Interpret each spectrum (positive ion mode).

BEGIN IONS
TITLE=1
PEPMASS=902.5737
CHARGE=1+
599.505 5 C39H67O4+
625.521 100 C41H69O4+
885.540 14
END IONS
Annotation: Lipid: PI 38:5 (C47H81O13P, [M+NH4]+). Retention 5.5 min.

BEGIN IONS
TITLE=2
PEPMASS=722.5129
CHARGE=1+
266.285 2 C18H36N+
279.267 2
359.259 36 C23H35O3+
364.261 22 C18H39NO4P+
482.266 3 C25H41NO6P+
581.493 15 C39H65O3+
704.503 2 C41H71NO6P+
722.512 100 C41H73NO7P+ (precursor)
END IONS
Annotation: C41H73NO7P+; most likely C41H72NO7P as [M+H]+. No structure assigned. Retention 6.3 min.

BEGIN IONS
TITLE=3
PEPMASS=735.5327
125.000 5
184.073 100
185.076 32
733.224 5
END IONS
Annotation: No confident match or formula. Retention 6.5 min.

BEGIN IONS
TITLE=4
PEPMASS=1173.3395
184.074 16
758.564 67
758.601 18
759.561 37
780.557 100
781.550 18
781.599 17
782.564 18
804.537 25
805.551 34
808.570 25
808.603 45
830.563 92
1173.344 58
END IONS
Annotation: Not annotated. Retention 6.2 min.

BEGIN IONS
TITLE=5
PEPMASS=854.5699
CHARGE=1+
184.073 10 C5H15NO4P+
573.487 1 C37H65O4+
577.516 13
671.490 2
794.499 1
795.485 2
836.607 1
837.552 1
851.825 1
854.562 100 C50H81NO8P+ (precursor)
END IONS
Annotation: Level 3: PC 42:10 | C50H80NO8P | [M+H]+. Only the total of carbons and double bonds is known. Retention 5.7 min.

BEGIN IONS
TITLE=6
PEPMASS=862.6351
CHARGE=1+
184.073 14 C5H15NO4P+
185.074 2
677.505 2
717.531 2
721.488 1
734.571 2
771.500 1
775.577 2
780.541 3
802.476 3
806.570 27 C46H81NO8P+
862.628 100 C50H89NO8P+ (precursor)
END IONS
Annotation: phosphatidylcholine; PC 42:6; C50H88NO8P; [M+H]+. Retention 6.5 min.

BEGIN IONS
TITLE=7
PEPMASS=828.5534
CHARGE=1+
623.499 2
645.485 16
769.478 20 C43H71NaO8P+
770.569 1
828.550 100 C46H80NNaO8P+ (precursor)
END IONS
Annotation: C46H80NNaO8P+; most likely C46H80NO8P as [M+Na]+. No structure assigned. Retention 6.0 min.

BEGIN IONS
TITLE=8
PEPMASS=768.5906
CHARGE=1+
184.074 31 C5H15NO4P+
627.531 4
760.585 11
768.588 100 C44H83NO7P+ (precursor)
END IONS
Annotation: Lipid: PC O-36:4 (C44H82NO7P, [M+H]+). Only the total of carbons and double bonds is known. Retention 6.6 min.

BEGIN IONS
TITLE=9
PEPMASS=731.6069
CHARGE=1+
125.000 7 C2H6O4P+
184.073 79 C5H15NO4P+
713.596 14 C41H82N2O5P+
729.272 5
731.605 100 C41H84N2O6P+ (precursor)
END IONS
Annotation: Fragments are those of a sphingomyelin. Mass fits SM 36:1;O2, C41H83N2O6P, as [M+H]+. Retention 6.4 min.

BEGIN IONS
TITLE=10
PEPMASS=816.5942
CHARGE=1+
184.073 18 C5H15NO4P+
185.076 1
633.484 2 C35H70O7P+
729.592 1 C46H82O4P+
733.557 4
757.473 1
758.566 3
804.547 2
806.573 6
807.569 13
808.575 14
809.581 6
816.587 100 C48H83NO7P+ (precursor)
END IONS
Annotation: Level 3: PC O-40:8 | C48H82NO7P | [M+H]+. Retention 6.0 min.

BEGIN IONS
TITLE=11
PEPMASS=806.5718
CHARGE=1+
86.098 2
125.000 4 C2H6O4P+
184.073 29 C5H15NO4P+
184.858 2
185.065 2
185.168 2
496.340 2 C24H51NO7P+
803.997 7
806.567 100 C46H81NO8P+ (precursor)
END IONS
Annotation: [M+H]+ of PC 38:6, C46H80NO8P (rule-based lipid annotation). Retention 6.0 min.

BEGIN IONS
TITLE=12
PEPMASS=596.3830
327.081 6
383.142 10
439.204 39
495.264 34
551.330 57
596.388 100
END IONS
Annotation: No confident match or formula. Retention 5.6 min.

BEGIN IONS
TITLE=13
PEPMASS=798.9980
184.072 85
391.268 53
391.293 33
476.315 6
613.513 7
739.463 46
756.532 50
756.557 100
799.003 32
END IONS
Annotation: Not annotated. Retention 5.7 min.

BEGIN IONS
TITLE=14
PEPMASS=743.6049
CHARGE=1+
184.073 34 C5H15NO4P+
600.508 3
601.508 3
602.514 15
743.603 100 C42H84N2O6P+ (precursor)
END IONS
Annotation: SM 37:2;O2, C42H83N2O6P, [M+H]+; sphingomyelin by its class-specific fragments. Retention 6.3 min.

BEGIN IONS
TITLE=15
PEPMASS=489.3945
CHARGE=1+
131.086 4 C10H11+
137.097 4
149.095 6
165.093 6
177.091 19 C11H13O2+
191.144 5 C13H19O+
233.152 4
317.248 3 C21H33O2+
373.310 4 C25H41O2+
401.380 4 C28H49O+
411.364 5 C29H47O+
429.374 74 C29H49O2+
489.394 100 C31H53O4+ (precursor)
END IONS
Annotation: Ion formula C31H53O4+; adduct and structure open. Retention 5.6 min.

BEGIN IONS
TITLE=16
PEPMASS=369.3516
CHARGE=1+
109.102 5 C8H13+
119.086 5 C9H11+
133.102 5 C10H13+
135.117 10 C10H15+
147.117 17 C11H15+
149.133 6 C11H17+
161.133 17 C12H17+
175.148 8 C13H19+
189.163 5 C14H21+
215.180 6 C16H23+
243.211 7 C18H27+
259.242 5 C19H31+
287.274 5 C21H35+
369.352 100 C27H45+ (precursor)
END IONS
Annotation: Ion formula C27H45+; adduct and structure open. Retention 5.9 min.

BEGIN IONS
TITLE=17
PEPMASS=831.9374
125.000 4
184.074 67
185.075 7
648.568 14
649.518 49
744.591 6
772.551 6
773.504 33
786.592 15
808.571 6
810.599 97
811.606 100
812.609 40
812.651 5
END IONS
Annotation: No confident match or formula. Retention 6.7 min.

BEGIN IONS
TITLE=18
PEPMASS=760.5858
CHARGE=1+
86.098 2
125.000 4 C2H6O4P+
184.073 29 C5H15NO4P+
184.858 3
184.966 2
185.065 2
185.168 2
496.339 2 C24H51NO7P+
758.158 6
760.581 100 C42H83NO8P+ (precursor)
END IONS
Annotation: PC 34:1, C42H82NO8P, [M+H]+; phosphatidylcholine by its class-specific fragments. Retention 6.6 min.

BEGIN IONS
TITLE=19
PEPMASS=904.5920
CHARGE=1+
341.306 7 C21H41O3+
627.534 100 C41H71O4+
887.565 16 C47H84O13P+
904.592 13 C47H87NO13P+ (precursor)
END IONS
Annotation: C47H87NO13P+; most likely C47H83O13P as [M+NH4]+. No structure assigned. Retention 5.9 min.

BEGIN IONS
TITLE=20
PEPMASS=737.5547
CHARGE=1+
554.492 17
678.483 26 C37H70NNaO6P+
737.557 100 C40H79N2NaO6P+ (precursor)
END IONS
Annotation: C40H79N2NaO6P+; most likely C40H79N2O6P as [M+Na]+. No structure assigned. Retention 5.6 min.

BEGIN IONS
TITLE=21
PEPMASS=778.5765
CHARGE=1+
184.073 40 C5H15NO4P+
732.554 56
733.556 45 C44H78O6P+
734.561 2
778.576 100 C45H81NO7P+ (precursor)
END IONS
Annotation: The ion is best explained as C45H81NO7P+. Retention 6.0 min.

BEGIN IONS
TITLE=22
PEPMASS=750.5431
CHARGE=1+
203.180 2 C15H23+
292.300 2 C20H38N+
361.275 41 C23H37O3+
387.290 3 C25H39O3+
390.278 28
484.283 4 C25H43NO6P+
609.525 18 C41H69O3+
732.536 2 C43H75NO6P+
750.544 100 C43H77NO7P+ (precursor)
END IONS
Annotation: C43H77NO7P+; most likely C43H76NO7P as [M+H]+. No structure assigned. Retention 6.8 min.

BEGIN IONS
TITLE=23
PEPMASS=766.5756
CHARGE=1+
125.000 3 C2H6O4P+
184.073 29 C5H15NO4P+
480.345 3 C24H51NO6P+
526.331 6 C28H49NO6P+
625.520 10
764.129 3
766.573 100 C44H81NO7P+ (precursor)
END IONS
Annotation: Lipid: PC O-36:5 (C44H80NO7P, [M+H]+). Retention 6.5 min.

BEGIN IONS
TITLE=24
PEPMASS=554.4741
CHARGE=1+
257.211 23 C15H29O3+
337.274 26 C21H37O3+
339.290 5 C21H39O3+
519.441 100 C33H59O4+
537.451 5 C33H61O5+
554.480 25 C33H64NO5+ (precursor)
END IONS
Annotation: C33H64NO5+; most likely C33H60O5 as [M+NH4]+. No structure assigned. Retention 6.4 min.

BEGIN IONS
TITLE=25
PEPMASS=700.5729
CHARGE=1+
264.268 46 C18H34N+
282.275 4
502.479 5
502.507 10
504.515 6 C34H66NO+
520.510 50 C34H66NO2+
538.527 8
682.560 100 C40H76NO7+
700.574 44 C40H78NO8+ (precursor)
END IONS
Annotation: Fragments are those of a hexosylceramide. Mass fits HexCer 18:1;O2/16:0, C40H77NO8, as [M+H]+. Retention 6.1 min.

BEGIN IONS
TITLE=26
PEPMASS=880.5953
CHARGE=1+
603.534 100 C39H71O4+
807.539 4 C42H80O12P+
807.565 8
807.590 6
822.601 12
863.561 15 C45H84O13P+
END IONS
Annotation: Fragments are those of a phosphatidylinositol. Mass fits PI 36:2, C45H83O13P, as [M+NH4]+. Retention 6.0 min.

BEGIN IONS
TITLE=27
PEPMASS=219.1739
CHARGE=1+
91.055 3 C7H7+
93.070 2 C7H9+
98.976 15
105.073 3
119.088 4
121.102 4 C9H13+
133.101 5 C10H13+
145.101 3 C11H13+
158.996 2
159.034 5
161.135 3
175.150 2
203.143 23 C14H19O+
219.174 100 C15H23O+ (precursor)
END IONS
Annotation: Ion formula C15H23O+; adduct and structure open. Retention 5.6 min.
Ranked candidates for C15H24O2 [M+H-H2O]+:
- 3,5-Di-tert-butyl-4-hydroxybenzyl alcohol, CC(C)(C)c1cc(CO)cc(C(C)(C)C)c1O, p=30%
- none of these, p=70%

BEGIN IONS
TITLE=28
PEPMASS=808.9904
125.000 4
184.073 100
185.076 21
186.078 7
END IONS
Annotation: Not annotated. Retention 6.1 min.

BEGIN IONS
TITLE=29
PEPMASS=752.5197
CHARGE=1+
146.981 2 C2H5NaO4P+
547.474 3 C35H63O4+
569.455 12
693.448 16 C37H67NaO8P+
752.521 100 C40H76NNaO8P+ (precursor)
END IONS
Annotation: C40H76NNaO8P+; most likely C40H76NO8P as [M+Na]+. No structure assigned. Retention 5.6 min.

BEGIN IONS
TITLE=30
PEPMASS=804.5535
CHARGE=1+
146.981 1 C2H5NaO4P+
184.073 2
599.504 3
621.486 13
745.479 16 C41H71NaO8P+
746.564 1
804.552 100 C44H80NNaO8P+ (precursor)
END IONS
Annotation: C44H80NNaO8P+; most likely C44H80NO8P as [M+Na]+. No structure assigned. Retention 5.9 min.

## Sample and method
Source: Homo sapiens
Sample metadata: treatment: rest; clinical group: scleroderma, low risk of PAH; material: plasma; method: reversed-phase LC-MS, positive mode, QTOF
Dataset: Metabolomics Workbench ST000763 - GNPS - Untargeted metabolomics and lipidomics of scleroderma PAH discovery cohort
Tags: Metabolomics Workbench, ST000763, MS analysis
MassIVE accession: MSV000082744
